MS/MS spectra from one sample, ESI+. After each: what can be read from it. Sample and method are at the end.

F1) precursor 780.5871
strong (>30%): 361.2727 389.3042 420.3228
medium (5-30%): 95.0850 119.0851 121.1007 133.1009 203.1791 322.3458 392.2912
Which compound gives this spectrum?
Composition C45H83NO7P+; not identified further. Confidence 1.00. Observed at 3727 s.
Peak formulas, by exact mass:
95.0850 = C7H11+
119.0851 = C9H11+
121.1007 = C9H13+
133.1009 = C10H13+
203.1791 = C15H23+
322.3458 = C22H44N+
361.2727 = C23H37O3+
389.3042 = C25H41O3+
392.2912 = C20H43NO4P+

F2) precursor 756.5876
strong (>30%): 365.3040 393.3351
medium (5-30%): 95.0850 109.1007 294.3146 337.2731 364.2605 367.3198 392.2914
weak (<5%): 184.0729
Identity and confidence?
Composition C43H83NO7P+; not identified further. Confidence 1.00. Observed at 3737 s.
Peak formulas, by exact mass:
95.0850 = C7H11+
109.1007 = C8H13+
184.0729 = C5H15NO4P+
294.3146 = C20H40N+
337.2731 = C21H37O3+
365.3040 = C23H41O3+
367.3198 = C23H43O3+
393.3351 = C25H45O3+

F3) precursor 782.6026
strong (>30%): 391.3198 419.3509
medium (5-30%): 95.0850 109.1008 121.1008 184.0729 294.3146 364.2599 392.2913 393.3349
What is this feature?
Composition C45H85NO7P+; not identified further. Class: Glycerophospholipids. Confidence 1.00. Observed at 3750 s.
Peak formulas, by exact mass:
95.0850 = C7H11+
109.1008 = C8H13+
121.1008 = C9H13+
184.0729 = C5H15NO4P+
294.3146 = C20H40N+
364.2599 = C18H39NO4P+
391.3198 = C25H43O3+
392.2913 = C20H43NO4P+
393.3349 = C25H45O3+
419.3509 = C27H47O3+

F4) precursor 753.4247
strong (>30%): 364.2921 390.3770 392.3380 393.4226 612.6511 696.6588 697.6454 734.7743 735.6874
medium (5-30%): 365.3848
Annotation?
Not annotated. Observed at 3774 s.

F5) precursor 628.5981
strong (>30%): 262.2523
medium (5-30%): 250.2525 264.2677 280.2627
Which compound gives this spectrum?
Composition C42H78NO2+; not identified further. Confidence 1.00. Observed at 3775 s.
Peak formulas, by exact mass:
250.2525 = C17H32N+
262.2523 = C18H32N+
264.2677 = C18H34N+
280.2627 = C18H34NO+

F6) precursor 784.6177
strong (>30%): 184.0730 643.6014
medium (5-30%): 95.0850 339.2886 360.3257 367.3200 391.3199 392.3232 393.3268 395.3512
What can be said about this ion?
Composition C45H87NO7P+; not identified further. Class: Glycerophospholipids. Confidence 0.99. Observed at 3805 s.
Peak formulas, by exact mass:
95.0850 = C7H11+
184.0730 = C5H15NO4P+
339.2886 = C21H39O3+
360.3257 = C24H42NO+
367.3200 = C23H43O3+
391.3199 = C25H43O3+
395.3512 = C25H47O3+
643.6014 = C43H79O3+ (loss of C2H8NO4P)

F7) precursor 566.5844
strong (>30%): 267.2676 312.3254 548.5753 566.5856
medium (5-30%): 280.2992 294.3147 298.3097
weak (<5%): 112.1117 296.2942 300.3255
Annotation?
Ion C37H76NO2+, likely [M+H]+ of C37H75NO2; structure open. Confidence 0.91. Observed at 3812 s.
Peak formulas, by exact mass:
267.2676 = C18H35O+
280.2992 = C19H38N+
294.3147 = C20H40N+
296.2942 = C19H38NO+
298.3097 = C19H40NO+
300.3255 = C19H42NO+
312.3254 = C20H42NO+
548.5753 = C37H74NO+ (loss of H2O)
566.5856 = C37H76NO2+ precursor

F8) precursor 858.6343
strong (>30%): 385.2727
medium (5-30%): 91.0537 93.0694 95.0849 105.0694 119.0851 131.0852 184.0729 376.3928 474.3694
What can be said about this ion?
Composition C51H89NO7P+; not identified further. Class: Glycerophospholipids. Confidence 0.98. Observed at 3812 s.
Peak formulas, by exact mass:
91.0537 = C7H7+
93.0694 = C7H9+
95.0849 = C7H11+
105.0694 = C8H9+
119.0851 = C9H11+
131.0852 = C10H11+
184.0729 = C5H15NO4P+
376.3928 = C26H50N+
385.2727 = C25H37O3+

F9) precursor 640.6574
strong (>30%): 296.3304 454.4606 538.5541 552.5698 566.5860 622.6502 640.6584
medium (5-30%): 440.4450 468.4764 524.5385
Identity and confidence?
Formula C41H85NO3 ([M+H]+), rings plus double bonds: 0. No structure assigned. Observed at 3823 s.
Peak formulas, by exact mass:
296.3304 = C20H42N+
440.4450 = C28H58NO2+
454.4606 = C29H60NO2+ (loss of C12H26O)
468.4764 = C30H62NO2+ (loss of C11H24O)
524.5385 = C34H70NO2+ (loss of C7H16O)
538.5541 = C35H72NO2+ (loss of C6H14O)
552.5698 = C36H74NO2+ (loss of C5H12O)
566.5860 = C37H76NO2+ (loss of C4H10O)
622.6502 = C41H84NO2+ (loss of H2O)
640.6584 = C41H86NO3+ precursor

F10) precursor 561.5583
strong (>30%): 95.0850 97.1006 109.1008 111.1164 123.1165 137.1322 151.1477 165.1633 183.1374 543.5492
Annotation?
Best ion formula, uncertain: C38H73O2+. Confidence 0.78. Observed at 3857 s.
Peak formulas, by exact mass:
95.0850 = C7H11+
97.1006 = C7H13+
109.1008 = C8H13+
111.1164 = C8H15+
123.1165 = C9H15+
137.1322 = C10H17+
151.1477 = C11H19+
165.1633 = C12H21+
183.1374 = C11H19O2+
543.5492 = C38H71O+ (loss of H2O)

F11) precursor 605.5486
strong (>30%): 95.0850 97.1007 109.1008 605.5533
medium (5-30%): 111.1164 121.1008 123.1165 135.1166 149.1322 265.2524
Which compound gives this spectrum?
Composition C39H73O4+; not identified further. Confidence 1.00. Observed at 3872 s.
Peak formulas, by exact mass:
95.0850 = C7H11+
97.1007 = C7H13+
109.1008 = C8H13+
111.1164 = C8H15+
121.1008 = C9H13+
123.1165 = C9H15+
135.1166 = C10H15+
149.1322 = C11H17+
265.2524 = C18H33O+
605.5533 = C39H73O4+ precursor

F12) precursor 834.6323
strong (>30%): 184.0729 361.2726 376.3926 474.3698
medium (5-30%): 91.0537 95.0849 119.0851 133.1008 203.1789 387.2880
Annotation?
Composition C49H89NO7P+; not identified further. Class: Glycerophospholipids. Confidence 0.93. Observed at 3876 s.
Peak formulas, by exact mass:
91.0537 = C7H7+
95.0849 = C7H11+
119.0851 = C9H11+
133.1008 = C10H13+
184.0729 = C5H15NO4P+
203.1789 = C15H23+
361.2726 = C23H37O3+
376.3926 = C26H50N+
387.2880 = C25H39O3+
474.3698 = C26H53NO4P+

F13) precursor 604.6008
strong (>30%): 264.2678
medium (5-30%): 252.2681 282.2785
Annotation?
Level 3: Cer 18:1;O2/22:0 | C40H79NO3 | [M+H-H2O]+. Observed at 3883 s.
Peak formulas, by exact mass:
252.2681 = C17H34N+
264.2678 = C18H34N+
282.2785 = C18H36NO+

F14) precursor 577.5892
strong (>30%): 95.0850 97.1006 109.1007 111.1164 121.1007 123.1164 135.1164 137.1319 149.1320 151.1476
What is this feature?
Ion C39H77O2+, likely [M+H]+ of C39H76O2; structure open. Confidence 0.80. Observed at 3927 s.
Peak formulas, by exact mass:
95.0850 = C7H11+
97.1006 = C7H13+
109.1007 = C8H13+
111.1164 = C8H15+
121.1007 = C9H13+
123.1164 = C9H15+
135.1164 = C10H15+
137.1319 = C10H17+
149.1320 = C11H17+
151.1476 = C11H19+

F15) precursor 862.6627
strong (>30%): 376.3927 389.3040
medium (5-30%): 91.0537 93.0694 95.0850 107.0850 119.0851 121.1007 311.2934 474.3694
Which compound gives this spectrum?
Composition C51H93NO7P+; not identified further. Confidence 0.95. Observed at 3932 s.
Peak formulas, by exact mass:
91.0537 = C7H7+
93.0694 = C7H9+
95.0850 = C7H11+
107.0850 = C8H11+
119.0851 = C9H11+
121.1007 = C9H13+
311.2934 = C20H39O2+
376.3927 = C26H50N+
389.3040 = C25H41O3+

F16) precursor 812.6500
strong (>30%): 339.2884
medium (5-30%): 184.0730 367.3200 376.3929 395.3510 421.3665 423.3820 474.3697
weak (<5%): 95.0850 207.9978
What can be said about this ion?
Ion C47H91NO7P+, likely [M+H]+ of C47H90NO7P; structure open. Confidence 0.99. Observed at 3936 s.
Peak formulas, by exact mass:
95.0850 = C7H11+
184.0730 = C5H15NO4P+
339.2884 = C21H39O3+
367.3200 = C23H43O3+
376.3929 = C26H50N+
395.3510 = C25H47O3+
421.3665 = C27H49O3+
423.3820 = C27H51O3+
474.3697 = C26H53NO4P+

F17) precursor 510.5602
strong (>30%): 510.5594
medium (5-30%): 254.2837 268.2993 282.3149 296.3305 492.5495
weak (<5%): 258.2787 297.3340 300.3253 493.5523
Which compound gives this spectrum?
Ion C34H72NO+, likely [M+H]+ of C34H71NO; structure open. Class: Organonitrogen compounds. Confidence 0.95. Observed at 3939 s.
Peak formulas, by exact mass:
254.2837 = C17H36N+
258.2787 = C16H36NO+
268.2993 = C18H38N+
282.3149 = C19H40N+
296.3305 = C20H42N+
300.3253 = C19H42NO+
492.5495 = C34H70N+ (loss of H2O)
510.5594 = C34H72NO+ precursor

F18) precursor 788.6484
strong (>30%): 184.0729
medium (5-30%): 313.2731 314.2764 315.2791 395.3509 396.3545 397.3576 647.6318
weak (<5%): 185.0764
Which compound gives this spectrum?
Composition C45H91NO7P+; not identified further. Confidence 0.97. Observed at 3940 s.
Peak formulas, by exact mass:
184.0729 = C5H15NO4P+
313.2731 = C19H37O3+
395.3509 = C25H47O3+
647.6318 = C43H83O3+ (loss of C2H8NO4P)

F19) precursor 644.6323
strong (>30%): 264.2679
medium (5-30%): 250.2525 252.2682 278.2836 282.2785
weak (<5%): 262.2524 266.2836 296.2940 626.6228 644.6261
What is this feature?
Fragments are those of a ceramide. Mass fits Cer 18:1;O2/25:1, C43H83NO3, as [M+H-H2O]+. Observed at 3944 s.
Peak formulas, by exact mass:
250.2525 = C17H32N+
252.2682 = C17H34N+
264.2679 = C18H34N+
278.2836 = C19H36N+
282.2785 = C18H36NO+
296.2940 = C19H38NO+
644.6261 = C43H82NO2+ precursor

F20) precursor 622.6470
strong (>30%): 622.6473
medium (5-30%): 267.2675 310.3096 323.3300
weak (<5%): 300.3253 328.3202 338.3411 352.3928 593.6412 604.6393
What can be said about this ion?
Best ion formula, uncertain: C41H84NO2+. Confidence 0.86. Observed at 3990 s.
Peak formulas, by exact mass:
267.2675 = C18H35O+
300.3253 = C19H42NO+
310.3096 = C20H40NO+
323.3300 = C22H43O+
328.3202 = C20H42NO2+
338.3411 = C22H44NO+
352.3928 = C24H50N+
604.6393 = C41H82NO+ (loss of H2O)
622.6473 = C41H84NO2+ precursor

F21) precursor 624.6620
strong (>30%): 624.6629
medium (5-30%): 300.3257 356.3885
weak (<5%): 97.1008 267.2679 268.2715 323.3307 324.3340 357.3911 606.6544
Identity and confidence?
Ion C41H86NO2+; neutral C41H85NO2, RDBE 0; structure open. Observed at 4001 s.
Peak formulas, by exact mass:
97.1008 = C7H13+
267.2679 = C18H35O+
300.3257 = C19H42NO+
323.3307 = C22H43O+
356.3885 = C23H50NO+
606.6544 = C41H84NO+ (loss of H2O)
624.6629 = C41H86NO2+ precursor

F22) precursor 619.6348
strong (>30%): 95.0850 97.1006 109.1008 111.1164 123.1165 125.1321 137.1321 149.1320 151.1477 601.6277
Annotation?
Ion C42H83O2+, likely [M+H]+ of C42H82O2; structure open. Confidence 0.86. Observed at 4032 s.
Peak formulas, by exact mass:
95.0850 = C7H11+
97.1006 = C7H13+
109.1008 = C8H13+
111.1164 = C8H15+
123.1165 = C9H15+
125.1321 = C9H17+
137.1321 = C10H17+
149.1320 = C11H17+
151.1477 = C11H19+
601.6277 = C42H81O+ (loss of H2O)

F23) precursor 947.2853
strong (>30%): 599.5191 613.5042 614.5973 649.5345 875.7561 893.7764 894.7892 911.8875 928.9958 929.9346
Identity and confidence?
No confident match or formula. Observed at 4042 s.

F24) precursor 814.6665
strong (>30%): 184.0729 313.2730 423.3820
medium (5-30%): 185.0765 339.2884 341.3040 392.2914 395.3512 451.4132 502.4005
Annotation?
Composition C47H93NO7P+; not identified further. Confidence 0.91. Observed at 4046 s.
Peak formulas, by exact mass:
184.0729 = C5H15NO4P+
313.2730 = C19H37O3+
339.2884 = C21H39O3+
341.3040 = C21H41O3+
395.3512 = C25H47O3+
423.3820 = C27H51O3+
451.4132 = C29H55O3+
502.4005 = C28H57NO4P+

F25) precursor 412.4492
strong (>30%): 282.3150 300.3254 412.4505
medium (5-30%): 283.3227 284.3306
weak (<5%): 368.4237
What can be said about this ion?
Ion C27H58NO+, likely [M]+ of C27H58NO; structure open. Confidence 0.92. Observed at 4057 s.
Peak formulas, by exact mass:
282.3150 = C19H40N+ (loss of C8H18O)
284.3306 = C19H42N+ (loss of C8H16O)
300.3254 = C19H42NO+ (loss of C8H16)
368.4237 = C25H54N+ (loss of C2H4O)
412.4505 = C27H58NO+ precursor

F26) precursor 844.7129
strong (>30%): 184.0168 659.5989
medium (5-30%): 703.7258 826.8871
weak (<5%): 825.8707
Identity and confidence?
No confident match or formula. Observed at 4085 s.

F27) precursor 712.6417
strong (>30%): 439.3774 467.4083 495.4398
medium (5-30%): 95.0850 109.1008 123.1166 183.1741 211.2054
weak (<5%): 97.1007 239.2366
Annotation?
Lipid: TG 40:0 (C43H82O6, [M+NH4]+). Observed at 4093 s.
Peak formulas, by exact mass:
95.0850 = C7H11+
109.1008 = C8H13+
123.1166 = C9H15+
183.1741 = C12H23O+
211.2054 = C14H27O+
439.3774 = C27H51O4+
467.4083 = C29H55O4+
495.4398 = C31H59O4+

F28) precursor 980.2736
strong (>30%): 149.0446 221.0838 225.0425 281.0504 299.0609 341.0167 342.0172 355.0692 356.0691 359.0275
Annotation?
Unassigned. Observed at 4101 s.

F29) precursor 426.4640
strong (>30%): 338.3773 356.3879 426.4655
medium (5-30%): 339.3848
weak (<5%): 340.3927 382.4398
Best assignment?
Composition C28H60NO+; not identified further. Confidence 0.98. Observed at 4141 s.
Peak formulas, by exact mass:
338.3773 = C23H48N+ (loss of C5H12O)
340.3927 = C23H50N+ (loss of C5H10O)
356.3879 = C23H50NO+ (loss of C5H10)
382.4398 = C26H56N+ (loss of C2H4O)
426.4655 = C28H60NO+ precursor

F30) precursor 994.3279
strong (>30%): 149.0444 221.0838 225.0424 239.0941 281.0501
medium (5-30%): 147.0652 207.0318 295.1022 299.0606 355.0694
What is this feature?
Unknown. Observed at 4147 s.

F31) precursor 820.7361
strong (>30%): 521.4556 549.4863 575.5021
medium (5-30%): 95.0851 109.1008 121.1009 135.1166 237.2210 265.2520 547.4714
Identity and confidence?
Level 3: TG 48:2 | C51H94O6 | [M+NH4]+. Sum composition; the individual chains are not resolved. Observed at 4230 s.
Peak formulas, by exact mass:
95.0851 = C7H11+
109.1008 = C8H13+
121.1009 = C9H13+
135.1166 = C10H15+
237.2210 = C16H29O+
265.2520 = C18H33O+
521.4556 = C33H61O4+
547.4714 = C35H63O4+
549.4863 = C35H65O4+
575.5021 = C37H67O4+

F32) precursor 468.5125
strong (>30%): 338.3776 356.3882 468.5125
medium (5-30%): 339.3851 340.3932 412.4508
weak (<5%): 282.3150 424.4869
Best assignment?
Composition C31H66NO+; not identified further. Confidence 0.97. Observed at 4251 s.
Peak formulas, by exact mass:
282.3150 = C19H40N+ (loss of C12H26O)
338.3776 = C23H48N+ (loss of C8H18O)
340.3932 = C23H50N+ (loss of C8H16O)
356.3882 = C23H50NO+ (loss of C8H16)
412.4508 = C27H58NO+ (loss of C4H8)
424.4869 = C29H62N+ (loss of C2H4O)
468.5125 = C31H66NO+ precursor

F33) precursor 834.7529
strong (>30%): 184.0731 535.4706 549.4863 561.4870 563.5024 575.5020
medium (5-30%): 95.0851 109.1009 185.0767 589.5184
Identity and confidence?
Level 3: TG 49:2 | C52H96O6 | [M+NH4]+. Observed at 4260 s.
Peak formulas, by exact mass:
95.0851 = C7H11+
109.1009 = C8H13+
535.4706 = C34H63O4+
549.4863 = C35H65O4+
561.4870 = C36H65O4+
563.5024 = C36H67O4+
575.5020 = C37H67O4+
589.5184 = C38H69O4+

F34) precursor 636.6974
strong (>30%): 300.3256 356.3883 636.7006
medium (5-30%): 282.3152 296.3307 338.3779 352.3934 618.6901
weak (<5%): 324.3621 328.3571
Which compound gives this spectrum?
Best ion formula, uncertain: C43H90NO+. Confidence 0.66. Observed at 4293 s.
Peak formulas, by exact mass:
282.3152 = C19H40N+
296.3307 = C20H42N+
300.3256 = C19H42NO+
324.3621 = C22H46N+
328.3571 = C21H46NO+
338.3779 = C23H48N+
352.3934 = C24H50N+
356.3883 = C23H50NO+
618.6901 = C43H88N+ (loss of H2O)
636.7006 = C43H90NO+ precursor

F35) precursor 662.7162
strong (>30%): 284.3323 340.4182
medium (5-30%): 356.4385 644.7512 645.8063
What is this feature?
No confident match or formula. Observed at 4299 s.

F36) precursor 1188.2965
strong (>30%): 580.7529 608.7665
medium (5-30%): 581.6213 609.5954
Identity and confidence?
Unassigned. Observed at 4301 s.

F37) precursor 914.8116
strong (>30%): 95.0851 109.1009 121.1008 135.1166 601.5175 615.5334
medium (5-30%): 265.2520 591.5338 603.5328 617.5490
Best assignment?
Lipid: TG 55:4 (C58H104O6, [M+NH4]+). Observed at 4317 s.
Peak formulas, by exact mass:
95.0851 = C7H11+
109.1009 = C8H13+
121.1008 = C9H13+
135.1166 = C10H15+
265.2520 = C18H33O+
591.5338 = C38H71O4+
601.5175 = C39H69O4+
603.5328 = C39H71O4+
615.5334 = C40H71O4+
617.5490 = C40H73O4+

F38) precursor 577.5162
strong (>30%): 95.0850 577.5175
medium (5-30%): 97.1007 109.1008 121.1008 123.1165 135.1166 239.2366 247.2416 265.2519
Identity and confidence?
Composition C37H69O4+; not identified further. Confidence 1.00. Observed at 4328 s.
Peak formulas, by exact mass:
95.0850 = C7H11+
97.1007 = C7H13+
109.1008 = C8H13+
121.1008 = C9H13+
123.1165 = C9H15+
135.1166 = C10H15+
239.2366 = C16H31O+
247.2416 = C18H31+
265.2519 = C18H33O+
577.5175 = C37H69O4+ precursor

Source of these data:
Sample origin: Homo sapiens
Mass spectrometer: LTQ Orbitrap Velos
Sample metadata: method: lipidomics, positive mode, HSS T3 column, LTQ Orbitrap Velos; treatment: icMERS-CoV infection; time: 12 h; extract: MPLEx chloroform phase (lipids); material: primary human microvascular endothelial cells
Dataset: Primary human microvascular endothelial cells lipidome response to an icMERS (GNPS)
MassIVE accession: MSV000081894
